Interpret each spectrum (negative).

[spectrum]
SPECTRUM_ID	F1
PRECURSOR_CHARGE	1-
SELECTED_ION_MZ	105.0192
(59.0136,183) C2H3O2-|(72.9931,285) C2HO3-|(75.0087,228) C2H3O3-|(105.0191,1000) C3H5O4- (precursor)
Annotation: The ion is C3H5O4-. (p = 1.00). tR 9.3 min. CE 40.

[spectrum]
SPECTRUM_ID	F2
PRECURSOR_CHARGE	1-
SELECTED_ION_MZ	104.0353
(59.0136,63) C2H3O2-|(72.0090,779) C2H2NO2-|(72.9931,74) C2HO3-|(74.0247,1000) C2H4NO2-|(75.0087,70) C2H3O3-|(104.0352,736) C3H6NO3- (precursor)
Annotation: The ion is C3H6NO3-. Likely class: Carboxylic acids and derivatives. Possibly formed in the source. (p = 1.00). tR 9.3 min. CE 40.

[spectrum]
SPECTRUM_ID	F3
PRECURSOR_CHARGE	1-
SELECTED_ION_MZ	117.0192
(59.0136,78) C2H3O2-|(72.0089,56)|(73.0294,1000) C3H5O2-|(74.0248,94)|(99.0087,92) C4H3O3-|(117.0192,330) C4H5O4- (precursor)
Annotation: The ion is C4H5O4-. (p = 1.00). tR 9.4 min. CE 40.

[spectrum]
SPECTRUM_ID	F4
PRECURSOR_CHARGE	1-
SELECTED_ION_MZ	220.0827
(59.0135,91) C2H3O2-|(68.0506,78) C4H6N-|(72.0090,119) C2H2NO2-|(74.0247,85) C2H4NO2-|(84.0454,248) C4H6NO-|(86.0246,93) C3H4NO2-
(88.0403,366) C3H6NO2-|(96.0821,53) C6H10N-|(104.0352,1000) C3H6NO3-|(114.0195,50) C4H4NO3-|(114.0559,79) C5H8NO2-|(116.0353,61) C4H6NO3-
(130.0143,73) C4H4NO4-|(130.0509,91) C5H8NO3-|(132.0302,501) C4H6NO4-|(132.0667,69) C5H10NO3-|(146.0459,198) C5H8NO4-|(176.0567,113) C6H10NO5-
Annotation: The ion is C8H14NO6-. Likely class: Carboxylic acids and derivatives. (p = 1.00). tR 9.4 min. CE 40.

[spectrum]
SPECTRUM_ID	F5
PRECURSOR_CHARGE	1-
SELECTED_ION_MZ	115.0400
(59.0135,490) C2H3O2-|(71.0138,904) C3H3O2-|(71.0503,1000) C4H7O-|(85.0294,177) C4H5O2-
Annotation: The ion is C5H7O3-. (p = 1.00). tR 9.4 min. CE 40.

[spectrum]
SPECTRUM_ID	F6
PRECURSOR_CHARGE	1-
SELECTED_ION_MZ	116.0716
(59.0136,1000) C2H3O2-|(72.0091,415) C2H2NO2-|(74.0247,490) C2H4NO2-
Annotation: The ion is C5H10NO2-. Likely class: Carboxylic acids and derivatives. (p = 1.00). tR 9.4 min. CE 40.

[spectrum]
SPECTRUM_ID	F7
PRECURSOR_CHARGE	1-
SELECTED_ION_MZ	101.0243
(57.0343,706) C3H5O-|(59.0136,1000) C2H3O2-|(59.0500,47)|(72.0092,104)|(73.0295,201) C3H5O2-|(74.0248,140)
(85.0295,411)|(101.0243,165) C4H5O3- (precursor)
Annotation: The ion is C4H5O3-. (p = 1.00). tR 9.4 min. CE 40.

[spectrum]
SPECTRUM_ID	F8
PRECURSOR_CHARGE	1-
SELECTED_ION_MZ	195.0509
(59.0136,355) C2H3O2-|(68.9956,90)|(71.0138,68) C3H3O2-|(75.0086,1000) C2H3O3-|(80.9653,59)|(85.0294,58) C4H5O2-
(87.0085,129) C3H3O3-|(89.0242,221) C3H5O3-|(96.9694,60)|(99.0087,90) C4H3O3-|(101.0019,84)|(112.9855,146)
(124.0071,75)|(129.0193,294) C5H5O4-|(159.0777,69)|(166.0181,57)|(177.0403,135) C6H9O6-|(195.0508,614) C6H11O7- (precursor)
Annotation: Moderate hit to Gluconic acid, OC(CO)C(O)C(O)C(O)C(=O)O; C6H12O7 as [M-H]-. The formula is firmer than the structure. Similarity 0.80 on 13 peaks. tR 9.4 min. CE 40.

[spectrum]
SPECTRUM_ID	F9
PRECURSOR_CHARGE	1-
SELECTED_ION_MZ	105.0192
(59.0136,225) C2H3O2-|(72.9930,292) C2HO3-|(75.0086,252) C2H3O3-|(105.0192,1000) C3H5O4- (precursor)
Annotation: The ion is C3H5O4-. (p = 1.00). tR 9.5 min. CE 40.

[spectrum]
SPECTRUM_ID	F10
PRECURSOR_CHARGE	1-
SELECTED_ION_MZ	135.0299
(59.0136,105) C2H3O2- acetate or sugar cross-ring ion|(71.0138,41) C3H3O2-|(72.9931,89) C2HO3-|(75.0087,1000) C2H3O3-|(89.0243,127) C3H5O3-|(107.0501,109)
(117.0192,82) C4H5O4-|(135.0299,871) C4H7O5- (precursor)
Annotation: [M-H]- of Threonic acid (C4H8O5); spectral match. O=C(O)C(O)C(O)CO. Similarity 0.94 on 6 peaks. tR 9.5 min. CE 40.

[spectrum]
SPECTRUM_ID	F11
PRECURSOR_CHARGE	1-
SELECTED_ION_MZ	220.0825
(59.0135,80) C2H3O2-|(68.0505,511) C4H6N-|(72.0090,102) C2H2NO2-|(74.0248,114) C2H4NO2-|(84.0455,169) C4H6NO-|(86.0248,99) C3H4NO2-
(88.0403,1000) C3H6NO2-|(98.0610,126) C5H8NO-|(104.0352,697) C3H6NO3-|(114.0194,119) C4H4NO3-|(114.0558,138) C5H8NO2-|(118.0509,154) C4H8NO3-
(130.0509,580) C5H8NO3-|(132.0302,977) C4H6NO4-|(132.0667,141) C5H10NO3-|(146.0458,260) C5H8NO4-|(158.0819,88) C7H12NO3-|(176.0563,215) C6H10NO5-
Annotation: The ion is C8H14NO6-. Likely class: Carboxylic acids and derivatives. (p = 1.00). tR 9.6 min. CE 40.

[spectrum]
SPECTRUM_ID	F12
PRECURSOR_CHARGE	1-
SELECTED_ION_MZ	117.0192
(59.0135,44) C2H3O2-|(73.0294,1000) C3H5O2-|(99.0087,79) C4H3O3-|(117.0192,259) C4H5O4- (precursor)
Annotation: The ion is C4H5O4-. (p = 1.00). tR 9.6 min. CE 40.

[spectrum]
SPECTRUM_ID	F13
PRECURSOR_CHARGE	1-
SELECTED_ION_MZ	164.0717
(59.0136,68) C2H3O2- acetate or sugar cross-ring ion|(72.0090,323) C2H2NO2-|(72.9931,44)|(75.0087,678)|(91.0552,49) C7H7-|(99.0088,69)
(103.0551,42) C8H7-|(121.0294,94) C7H5O2-|(129.0194,196)|(147.0451,1000) C9H7O2-|(164.0716,430) C9H10NO2- (precursor)
Annotation: Best structure, with high confidence: Phenylalanine, NC(Cc1ccccc1)C(=O)O (C9H11NO2, [M-H]-). (p = 0.94). tR 9.6 min. CE 40.
Chance of each structure for C9H11NO2 [M-H]-: Phenylalanine, NC(Cc1ccccc1)C(=O)O (94%) | something else (6%)

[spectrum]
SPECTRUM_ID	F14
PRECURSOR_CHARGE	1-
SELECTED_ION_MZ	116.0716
(59.0136,420) C2H3O2-|(72.0090,687) C2H2NO2-|(74.0247,1000) C2H4NO2-
Annotation: The ion is C5H10NO2-. Likely class: Carboxylic acids and derivatives. (p = 1.00). tR 9.6 min. CE 40.

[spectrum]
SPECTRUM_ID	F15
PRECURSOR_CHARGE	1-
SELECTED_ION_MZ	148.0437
(59.0135,84) C2H3O2-|(71.0137,76) C3H3O2-|(88.0403,1000) C3H6NO2-|(100.0403,263) C4H6NO2-|(107.0680,75)|(148.0435,233) C5H10NO2S- (precursor)
Annotation: Likely formula C5H11NO2S ([M-H]-, ion C5H10NO2S-). (p = 0.91). tR 9.7 min. CE 40.

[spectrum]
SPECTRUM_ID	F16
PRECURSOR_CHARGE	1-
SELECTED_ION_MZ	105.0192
(50.0436,12)|(59.0136,188) C2H3O2-|(72.9930,288) C2HO3-|(75.0086,266) C2H3O3-|(89.8729,15)|(91.1030,16)
(105.0192,1000) C3H5O4- (precursor)
Annotation: The ion is C3H5O4-. (p = 1.00). tR 9.7 min. CE 40.

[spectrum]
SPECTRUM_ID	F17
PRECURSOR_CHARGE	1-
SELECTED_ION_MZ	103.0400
(57.0343,1000) C3H5O-|(59.0136,668) C2H3O2-|(59.0497,44) C3H7O-|(72.0089,157)|(73.0293,208) C3H5O2-|(74.0247,196)
(85.0294,390) C4H5O2-|(101.0241,177)|(103.0399,861) C4H7O3- (precursor)
Annotation: The ion is C4H7O3-. (p = 1.00). tR 9.8 min. CE 40.

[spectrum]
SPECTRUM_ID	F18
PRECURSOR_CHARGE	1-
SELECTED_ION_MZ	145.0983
(57.0344,62) C3H5O-|(59.0136,302) C2H3O2-|(73.0406,132) C2H5N2O-|(83.0504,57) C5H7O-|(88.0403,1000) C3H6NO2-|(101.0613,73) C5H9O2-
(101.0718,265) C4H9N2O-|(127.0398,68)|(145.0981,326) C6H13N2O2- (precursor)
Annotation: The ion is C6H13N2O2-. (p = 0.99). tR 9.9 min. CE 40.

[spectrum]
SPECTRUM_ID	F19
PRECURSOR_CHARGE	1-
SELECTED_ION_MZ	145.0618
(57.0343,97) C3H5O-|(59.0136,268) C2H3O2-|(73.0407,127) C2H5N2O-|(83.0504,50)|(88.0403,1000) C3H6NO2-|(101.0609,71)
(101.0718,269) C4H9N2O-|(127.0399,89)|(145.0617,406) C5H9N2O3- (precursor)
Annotation: The ion is C5H9N2O3-. Likely class: Carboxylic acids and derivatives. (p = 1.00). tR 9.9 min. CE 40.

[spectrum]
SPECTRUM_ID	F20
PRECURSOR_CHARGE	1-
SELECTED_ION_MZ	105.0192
(55.0217,33)|(59.0136,584) C2H3O2-|(69.0350,42)|(72.9930,267) C2HO3-|(75.0087,245) C2H3O3-|(75.0282,48)
(84.9961,44)|(105.0191,1000) C3H5O4- (precursor)
Annotation: The ion is C3H5O4-. (p = 1.00). tR 9.9 min. CE 40.

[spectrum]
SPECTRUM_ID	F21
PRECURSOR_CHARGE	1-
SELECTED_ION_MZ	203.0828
(59.0136,304) C2H3O2-|(72.0090,596) C2H2NO2-|(73.0123,147)|(74.0247,655) C2H4NO2-|(75.0280,129)|(88.0403,200) C3H6NO2-
(116.0504,1000) C8H6N-|(118.0509,453)|(119.0543,849)|(142.0661,276) C10H8N-|(159.0928,161) C10H11N2-|(186.0558,50) C11H8NO2-
(203.0822,310) C11H11N2O2- (precursor)
Annotation: Likely formula C11H12N2O2 ([M-H]-, ion C11H11N2O2-). (p = 0.94). tR 9.9 min. CE 40.
Chance of each structure for C11H12N2O2 [M-H]-: Tryptophan, NC(Cc1c[nH]c2ccccc12)C(=O)O (39%) | something else (61%)

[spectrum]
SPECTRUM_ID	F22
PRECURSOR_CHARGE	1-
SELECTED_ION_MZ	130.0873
(88.0403,554) C3H6NO2-|(117.9899,22)|(130.0872,1000) C6H12NO2- (precursor)
Annotation: The ion is C6H12NO2-. (p = 0.99). tR 10.0 min. CE 40.

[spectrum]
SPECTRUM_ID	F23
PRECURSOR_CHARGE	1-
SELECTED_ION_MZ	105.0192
(53.0027,77)|(59.0136,924) C2H3O2-|(65.9812,70)|(72.9932,284) C2HO3-|(75.0087,235) C2H3O3-|(105.0191,1000) C3H5O4- (precursor)
Annotation: The ion is C3H5O4-. (p = 1.00). tR 10.1 min. CE 40.

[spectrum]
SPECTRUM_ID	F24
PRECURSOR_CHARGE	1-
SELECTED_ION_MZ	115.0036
(59.0135,119) C2H3O2-|(71.0138,1000) C3H3O2-|(71.0502,222)|(115.0036,202) C4H3O4- (precursor)
Annotation: The ion is C4H3O4-. (p = 1.00). tR 10.1 min. CE 40.

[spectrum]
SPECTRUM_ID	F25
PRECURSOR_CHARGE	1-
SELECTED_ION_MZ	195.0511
(57.0343,91) C3H5O-|(59.0136,318) C2H3O2-|(71.0138,77) C3H3O2-|(74.0246,71)|(75.0086,1000) C2H3O3-|(78.9589,174)
(85.0293,75) C4H5O2-|(87.0087,218) C3H3O3-|(89.0243,120) C3H5O3-|(96.9694,400)|(99.0086,233) C4H3O3-|(112.9854,68)
(129.0193,606) C5H5O4-|(151.1120,45)|(177.0403,54) C6H9O6-|(195.0509,459) C6H11O7- (precursor)
Annotation: Level 3: C6H12O7 | [M-H]- | Gluconic acid or isomer | O=C(O)C(O)C(O)C(O)C(O)CO. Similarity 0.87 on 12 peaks. tR 10.1 min. CE 40.

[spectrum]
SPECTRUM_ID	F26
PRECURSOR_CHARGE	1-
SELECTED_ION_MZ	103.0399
(57.0343,1000) C3H5O-|(58.9769,52)|(59.0136,781) C2H3O2-|(60.0664,47)|(72.0090,170)|(73.0294,244) C3H5O2-
(74.0246,275)|(85.0295,431) C4H5O2-|(101.0241,253)|(103.0400,958) C4H7O3- (precursor)
Annotation: The ion is C4H7O3-. (p = 1.00). tR 10.1 min. CE 40.

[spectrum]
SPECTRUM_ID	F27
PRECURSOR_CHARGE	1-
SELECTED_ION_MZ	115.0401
(59.0136,100) C2H3O2-|(67.0380,71)|(68.9955,64)|(71.0138,1000) C3H3O2-|(71.0501,179) C4H7O-|(74.0249,67)
Annotation: The ion is C5H7O3-. (p = 1.00). tR 10.1 min. CE 40.

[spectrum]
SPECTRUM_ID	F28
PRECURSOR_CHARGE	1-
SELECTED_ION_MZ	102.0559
(57.0340,19) C3H5O-|(59.0136,31) C2H3O2-|(73.0295,22) C3H5O2-|(74.0329,18)|(84.0455,92) C4H6NO-|(85.0295,16) C4H5O2-
(102.0559,1000) C4H8NO2- (precursor)
Annotation: Likely formula C4H9NO2 ([M-H]-, ion C4H8NO2-). (p = 0.96). tR 10.2 min. CE 40.
Chance of each structure for C4H9NO2 [M-H]-: gamma-Aminobutyric acid, NCCCC(=O)O (11%) | 3-amino-3-hydroxybutan-2-one, CC(=O)C(C)(N)O (3%) | something else (86%)

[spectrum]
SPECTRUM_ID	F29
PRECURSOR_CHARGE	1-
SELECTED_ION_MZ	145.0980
(57.0343,184) C3H5O-|(59.0136,1000) C2H3O2-|(61.0179,48)|(71.0135,48) C3H3O2-|(71.0501,52) C4H7O-|(83.0500,146) C5H7O-
(88.0404,73) C3H6NO2-|(101.0606,217) C5H9O2-|(101.0719,50) C4H9N2O-|(127.0406,142)|(145.0981,886) C6H13N2O2- (precursor)
Annotation: The ion is C6H13N2O2-. (p = 1.00). tR 10.2 min. CE 40.

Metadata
Study organism: Homo sapiens
MS platform: Thermo Q Exactive Plus Orbitrap
Sample: chromatography: HILIC; Water''s Xbridge amide (100 x 3mm, 3.5 um); material: Brain
Dataset: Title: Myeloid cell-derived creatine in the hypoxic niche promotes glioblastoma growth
